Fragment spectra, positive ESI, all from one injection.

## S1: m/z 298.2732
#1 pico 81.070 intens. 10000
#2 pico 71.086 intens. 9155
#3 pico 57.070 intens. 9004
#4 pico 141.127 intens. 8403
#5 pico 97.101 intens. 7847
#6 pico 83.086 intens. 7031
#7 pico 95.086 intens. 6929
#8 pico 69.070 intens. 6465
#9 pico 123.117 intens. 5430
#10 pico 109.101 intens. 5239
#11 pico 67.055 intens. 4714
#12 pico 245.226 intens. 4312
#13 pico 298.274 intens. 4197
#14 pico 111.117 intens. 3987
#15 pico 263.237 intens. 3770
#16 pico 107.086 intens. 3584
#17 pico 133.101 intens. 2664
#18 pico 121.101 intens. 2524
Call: Composition C18H36NO2+; not identified further. Class: Fatty Acyls. Confidence 1.00. Eluted at 5.3 min.
Peak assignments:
- m/z 298.274 C18H36NO2+ precursor
- m/z 263.237 C18H31O+ (loss of H2O + NH3)
- m/z 245.226 C18H29+ (loss of 2 H2O + NH3)
- m/z 141.127 C9H17O+
- m/z 133.101 C10H13+
- m/z 123.117 C9H15+
- m/z 111.117 C8H15+
- m/z 109.101 C8H13+
- m/z 107.086 C8H11+
- m/z 97.101 C7H13+
- m/z 95.086 C7H11+
- m/z 83.086 C6H11+
- m/z 81.070 C6H9+
- m/z 71.086 C5H11+
- m/z 69.070 C5H9+
- m/z 67.055 C5H7+
- m/z 57.070 C4H9+

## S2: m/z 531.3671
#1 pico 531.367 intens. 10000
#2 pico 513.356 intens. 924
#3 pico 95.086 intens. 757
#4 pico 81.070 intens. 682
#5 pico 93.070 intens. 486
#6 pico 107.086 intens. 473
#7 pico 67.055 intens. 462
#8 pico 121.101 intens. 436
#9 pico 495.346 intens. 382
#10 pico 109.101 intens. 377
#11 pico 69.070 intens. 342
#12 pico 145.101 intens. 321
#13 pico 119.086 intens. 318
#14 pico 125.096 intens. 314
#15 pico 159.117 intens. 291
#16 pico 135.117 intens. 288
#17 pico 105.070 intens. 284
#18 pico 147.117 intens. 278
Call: Composition C32H51O6+; not identified further. Confidence 0.99. Eluted at 5.3 min.
Peak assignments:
- m/z 531.367 C32H51O6+ precursor
- m/z 513.356 C32H49O5+ (loss of H2O)
- m/z 495.346 C32H47O4+ (loss of 2 H2O)
- m/z 159.117 C12H15+
- m/z 147.117 C11H15+
- m/z 145.101 C11H13+
- m/z 135.117 C10H15+
- m/z 125.096 C8H13O+
- m/z 119.086 C9H11+
- m/z 109.101 C8H13+
- m/z 107.086 C8H11+
- m/z 105.070 C8H9+
- m/z 95.086 C7H11+
- m/z 93.070 C7H9+
- m/z 81.070 C6H9+
- m/z 69.070 C5H9+
- m/z 67.055 C5H7+

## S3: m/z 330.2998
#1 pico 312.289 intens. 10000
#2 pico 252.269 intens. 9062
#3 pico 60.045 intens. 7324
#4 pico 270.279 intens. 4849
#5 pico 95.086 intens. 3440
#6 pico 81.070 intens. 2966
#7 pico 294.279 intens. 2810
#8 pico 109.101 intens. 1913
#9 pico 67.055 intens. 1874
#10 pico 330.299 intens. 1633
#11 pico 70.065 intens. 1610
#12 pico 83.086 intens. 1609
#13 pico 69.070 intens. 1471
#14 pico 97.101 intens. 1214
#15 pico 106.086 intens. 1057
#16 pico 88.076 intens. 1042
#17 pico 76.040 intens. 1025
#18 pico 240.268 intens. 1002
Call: C19H40NO3+; most likely C19H39NO3 as [M+H]+. No structure assigned. Class: Sphingolipids. Confidence 0.97. Eluted at 5.3 min.
Peak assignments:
- m/z 330.299 C19H40NO3+ precursor
- m/z 312.289 C19H38NO2+ (loss of H2O)
- m/z 294.279 C19H36NO+ (loss of 2 H2O)
- m/z 270.279 C17H36NO+ (loss of C2H4O2)
- m/z 252.269 C17H34N+ (loss of C2H6O3)
- m/z 240.268 C16H34N+ (loss of C3H6O3)
- m/z 109.101 C8H13+
- m/z 106.086 C4H12NO2+
- m/z 97.101 C7H13+
- m/z 95.086 C7H11+
- m/z 88.076 C4H10NO+
- m/z 83.086 C6H11+
- m/z 81.070 C6H9+
- m/z 76.040 C2H6NO2+
- m/z 70.065 C4H8N+
- m/z 69.070 C5H9+
- m/z 67.055 C5H7+
- m/z 60.045 C2H6NO+

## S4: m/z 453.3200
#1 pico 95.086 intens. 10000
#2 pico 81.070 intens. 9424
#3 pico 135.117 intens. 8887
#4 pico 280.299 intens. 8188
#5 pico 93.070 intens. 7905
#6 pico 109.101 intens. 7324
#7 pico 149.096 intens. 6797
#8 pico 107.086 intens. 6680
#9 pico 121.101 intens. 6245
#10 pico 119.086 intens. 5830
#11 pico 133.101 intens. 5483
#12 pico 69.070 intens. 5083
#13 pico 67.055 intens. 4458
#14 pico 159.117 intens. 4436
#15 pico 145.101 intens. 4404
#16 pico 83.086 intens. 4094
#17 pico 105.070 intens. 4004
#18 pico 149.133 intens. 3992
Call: Ion formula probably C26H45O6+. Confidence 0.68. Eluted at 5.3 min.
Peak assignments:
- m/z 159.117 C12H15+
- m/z 149.133 C11H17+
- m/z 149.096 C10H13O+
- m/z 145.101 C11H13+
- m/z 135.117 C10H15+
- m/z 133.101 C10H13+
- m/z 119.086 C9H11+
- m/z 109.101 C8H13+
- m/z 107.086 C8H11+
- m/z 105.070 C8H9+
- m/z 95.086 C7H11+
- m/z 93.070 C7H9+
- m/z 83.086 C6H11+
- m/z 81.070 C6H9+
- m/z 69.070 C5H9+
- m/z 67.055 C5H7+

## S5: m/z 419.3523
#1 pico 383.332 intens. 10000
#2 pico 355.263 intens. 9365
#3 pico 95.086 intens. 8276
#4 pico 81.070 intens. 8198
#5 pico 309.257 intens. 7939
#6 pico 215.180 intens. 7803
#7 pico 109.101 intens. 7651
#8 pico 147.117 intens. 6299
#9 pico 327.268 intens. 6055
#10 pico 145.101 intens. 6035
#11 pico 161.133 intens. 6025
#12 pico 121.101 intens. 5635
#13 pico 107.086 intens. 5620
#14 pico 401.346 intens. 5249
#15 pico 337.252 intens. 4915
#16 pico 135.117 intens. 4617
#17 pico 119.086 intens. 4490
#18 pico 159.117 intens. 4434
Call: Composition C27H47O3+; not identified further. Class: Steroids and steroid derivatives. Confidence 1.00. Eluted at 5.3 min.
Peak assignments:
- m/z 383.332 C27H43O+ (loss of 2 H2O)
- m/z 215.180 C16H23+
- m/z 161.133 C12H17+
- m/z 159.117 C12H15+
- m/z 147.117 C11H15+
- m/z 145.101 C11H13+
- m/z 135.117 C10H15+
- m/z 119.086 C9H11+
- m/z 109.101 C8H13+
- m/z 107.086 C8H11+
- m/z 95.086 C7H11+
- m/z 81.070 C6H9+

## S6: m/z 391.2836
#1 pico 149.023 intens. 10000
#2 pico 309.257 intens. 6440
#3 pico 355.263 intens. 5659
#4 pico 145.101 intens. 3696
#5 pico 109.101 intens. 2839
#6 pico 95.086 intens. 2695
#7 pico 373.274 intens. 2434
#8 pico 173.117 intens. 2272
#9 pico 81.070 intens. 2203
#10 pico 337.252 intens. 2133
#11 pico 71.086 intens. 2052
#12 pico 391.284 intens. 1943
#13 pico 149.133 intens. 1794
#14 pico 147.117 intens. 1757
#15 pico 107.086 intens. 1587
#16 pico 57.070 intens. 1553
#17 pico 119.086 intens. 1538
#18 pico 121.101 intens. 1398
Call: Composition C24H39O4+; not identified further. Class: Steroids and steroid derivatives. Confidence 1.00. Eluted at 5.3 min.
Peak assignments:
- m/z 391.284 C24H39O4+ precursor
- m/z 373.274 C24H37O3+ (loss of H2O)
- m/z 355.263 C24H35O2+ (loss of 2 H2O)
- m/z 337.252 C24H33O+ (loss of 3 H2O)
- m/z 309.257 C23H33+ (loss of CH6O4)
- m/z 173.117 C9H17O3+
- m/z 149.133 C11H17+
- m/z 149.023 C8H5O3+
- m/z 147.117 C11H15+
- m/z 145.101 C11H13+
- m/z 119.086 C9H11+
- m/z 109.101 C8H13+
- m/z 107.086 C8H11+
- m/z 95.086 C7H11+
- m/z 81.070 C6H9+
- m/z 71.086 C5H11+
- m/z 57.070 C4H9+

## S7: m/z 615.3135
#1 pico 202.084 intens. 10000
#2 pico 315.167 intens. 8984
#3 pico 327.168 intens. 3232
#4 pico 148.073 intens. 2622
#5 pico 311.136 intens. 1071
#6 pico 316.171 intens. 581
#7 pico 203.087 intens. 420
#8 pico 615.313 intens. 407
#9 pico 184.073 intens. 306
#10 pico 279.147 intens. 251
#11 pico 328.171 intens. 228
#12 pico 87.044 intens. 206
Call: C33H44N4NaO6+; most likely C33H44N4O6 as [M+Na]+. No structure assigned. Confidence 0.97. Eluted at 5.3 min.
Peak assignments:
- m/z 615.313 C33H44N4NaO6+ precursor
- m/z 202.084 C10H13NNaO2+
- m/z 148.073 C7H11NNaO+
Possible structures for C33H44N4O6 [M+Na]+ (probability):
- C=CC1=C(C)C(Cc2[nH]c(CC3=C(CCC(=O)O)C(C)C(=CC4NC(=O)C(C)C4CC)N3)c(CCC(=O)O)c2C)NC1=O 0.14
- none of these 0.86

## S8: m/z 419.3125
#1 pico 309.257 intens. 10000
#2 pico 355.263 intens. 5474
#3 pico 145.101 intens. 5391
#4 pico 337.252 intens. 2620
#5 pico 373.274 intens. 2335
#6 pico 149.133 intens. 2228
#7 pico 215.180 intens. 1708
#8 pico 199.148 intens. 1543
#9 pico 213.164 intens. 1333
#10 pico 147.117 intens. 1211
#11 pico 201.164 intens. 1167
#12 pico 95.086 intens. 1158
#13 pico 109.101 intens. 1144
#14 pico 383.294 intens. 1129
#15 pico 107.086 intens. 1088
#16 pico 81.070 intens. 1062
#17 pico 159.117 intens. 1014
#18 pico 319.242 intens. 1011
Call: C26H43O4+; most likely C26H42O4 as [M+H]+. No structure assigned. Class: Steroids and steroid derivatives. Confidence 0.97. Eluted at 5.3 min.
Peak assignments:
- m/z 383.294 C26H39O2+ (loss of 2 H2O)
- m/z 373.274 C24H37O3+ (loss of C2H6O)
- m/z 355.263 C24H35O2+ (loss of C2H8O2)
- m/z 337.252 C24H33O+ (loss of C2H10O3)
- m/z 319.242 C24H31+
- m/z 309.257 C23H33+
- m/z 215.180 C16H23+
- m/z 213.164 C16H21+
- m/z 201.164 C15H21+
- m/z 199.148 C15H19+
- m/z 159.117 C12H15+
- m/z 149.133 C11H17+
- m/z 147.117 C11H15+
- m/z 145.101 C11H13+
- m/z 109.101 C8H13+
- m/z 107.086 C8H11+
- m/z 95.086 C7H11+
- m/z 81.070 C6H9+
Possible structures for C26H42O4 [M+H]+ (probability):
- CCOC(=O)CCC(C)C1CCC2C3CCC4CC(O)CCC4(C)C3CC(=O)C12C (in silico) 0.12
- COC(=O)CCC(C)C1CCC2C3CCC4CC(OC)CCC4(C)C3CC(=O)C12C 0.04
- none of these 0.84

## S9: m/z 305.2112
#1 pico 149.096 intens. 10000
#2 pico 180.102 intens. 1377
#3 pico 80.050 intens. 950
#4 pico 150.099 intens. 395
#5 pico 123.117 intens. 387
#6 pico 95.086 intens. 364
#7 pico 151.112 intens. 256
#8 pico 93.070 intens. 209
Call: C19H29O3+; most likely C19H28O3 as [M+H]+. No structure assigned. Confidence 0.97. Eluted at 5.4 min.
Peak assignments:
- m/z 149.096 C10H13O+
Possible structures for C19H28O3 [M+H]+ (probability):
- Cc1cc(C)c2c(c1C)OC(C)(CCCC(C)C(=O)O)CC2 (in silico) 0.15
- none of these 0.85

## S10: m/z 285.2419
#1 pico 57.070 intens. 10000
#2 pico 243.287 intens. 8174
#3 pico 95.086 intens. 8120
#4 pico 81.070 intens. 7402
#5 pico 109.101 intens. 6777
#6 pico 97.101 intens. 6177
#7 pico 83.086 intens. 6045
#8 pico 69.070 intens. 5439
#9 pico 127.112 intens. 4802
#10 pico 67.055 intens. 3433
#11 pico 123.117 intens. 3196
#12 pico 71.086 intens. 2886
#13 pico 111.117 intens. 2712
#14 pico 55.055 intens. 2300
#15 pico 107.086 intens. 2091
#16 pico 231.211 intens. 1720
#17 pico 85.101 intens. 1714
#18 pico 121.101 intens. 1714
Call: Composition C17H33O3+; not identified further. Confidence 1.00. Eluted at 5.4 min.
Peak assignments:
- m/z 231.211 C17H27+ (loss of 3 H2O)
- m/z 127.112 C8H15O+
- m/z 123.117 C9H15+
- m/z 111.117 C8H15+
- m/z 109.101 C8H13+
- m/z 107.086 C8H11+
- m/z 97.101 C7H13+
- m/z 95.086 C7H11+
- m/z 85.101 C6H13+
- m/z 83.086 C6H11+
- m/z 81.070 C6H9+
- m/z 71.086 C5H11+
- m/z 69.070 C5H9+
- m/z 67.055 C5H7+
- m/z 57.070 C4H9+
- m/z 55.055 C4H7+

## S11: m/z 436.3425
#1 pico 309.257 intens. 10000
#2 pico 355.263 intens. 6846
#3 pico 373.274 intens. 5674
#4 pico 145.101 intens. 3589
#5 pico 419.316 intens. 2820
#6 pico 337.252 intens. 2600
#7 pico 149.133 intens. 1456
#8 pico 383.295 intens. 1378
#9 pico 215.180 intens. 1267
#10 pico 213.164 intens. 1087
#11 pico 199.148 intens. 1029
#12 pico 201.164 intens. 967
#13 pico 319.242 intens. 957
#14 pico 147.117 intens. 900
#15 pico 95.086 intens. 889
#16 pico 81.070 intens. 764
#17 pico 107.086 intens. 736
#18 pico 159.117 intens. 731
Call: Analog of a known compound (CC(CCC(=O)OCC(C)(C)N)C1CCC2C3CCC4CC(O)CCC4(C)C3CC(=O)C12C); mass difference -26.0157, -C2H2. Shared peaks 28, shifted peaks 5. Likely C26H45NO4, observed as [M+H]+. Likely change: C2H2 fewer. The formula is firmer than the structure. Eluted at 5.4 min.
Peak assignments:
- m/z 373.274 C24H37O3+ (loss of C2H9NO)
- m/z 355.263 C24H35O2+ (loss of C2H11NO2)
- m/z 337.252 C24H33O+ (loss of C2H13NO3)
- m/z 319.242 C24H31+
- m/z 309.257 C23H33+
- m/z 215.180 C16H23+
- m/z 213.164 C16H21+
- m/z 201.164 C15H21+
- m/z 199.148 C15H19+
- m/z 159.117 C12H15+
- m/z 149.133 C11H17+
- m/z 147.117 C11H15+
- m/z 145.101 C11H13+
- m/z 107.086 C8H11+
- m/z 95.086 C7H11+
- m/z 81.070 C6H9+

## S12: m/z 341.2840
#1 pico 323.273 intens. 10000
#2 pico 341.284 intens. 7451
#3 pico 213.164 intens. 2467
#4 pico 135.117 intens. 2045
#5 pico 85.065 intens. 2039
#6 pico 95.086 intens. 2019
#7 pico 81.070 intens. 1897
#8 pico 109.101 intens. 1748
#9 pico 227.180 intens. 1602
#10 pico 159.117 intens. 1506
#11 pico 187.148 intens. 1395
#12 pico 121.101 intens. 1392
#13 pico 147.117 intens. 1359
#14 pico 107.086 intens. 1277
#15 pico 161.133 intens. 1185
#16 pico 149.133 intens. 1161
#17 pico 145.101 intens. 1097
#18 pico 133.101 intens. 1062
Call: Composition C24H37O+; not identified further. Class: Steroids and steroid derivatives. Confidence 1.00. Eluted at 5.4 min.
Peak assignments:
- m/z 341.284 C24H37O+ precursor
- m/z 323.273 C24H35+ (loss of H2O)
- m/z 227.180 C17H23+
- m/z 213.164 C16H21+
- m/z 187.148 C14H19+
- m/z 161.133 C12H17+
- m/z 159.117 C12H15+
- m/z 149.133 C11H17+
- m/z 147.117 C11H15+
- m/z 145.101 C11H13+
- m/z 135.117 C10H15+
- m/z 133.101 C10H13+
- m/z 109.101 C8H13+
- m/z 107.086 C8H11+
- m/z 95.086 C7H11+
- m/z 85.065 C5H9O+
- m/z 81.070 C6H9+

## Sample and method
Organism or sample type: Homo sapiens
Instrument: Q Exactive
Material: feces
Method: C18 positive ESI, Q Exactive
Extract: ethanol-water (9:1)
Clinical group: healthy
Title: Amerindians UrbanizationGradient
Tags: feces, urine, skin, urban
Accession: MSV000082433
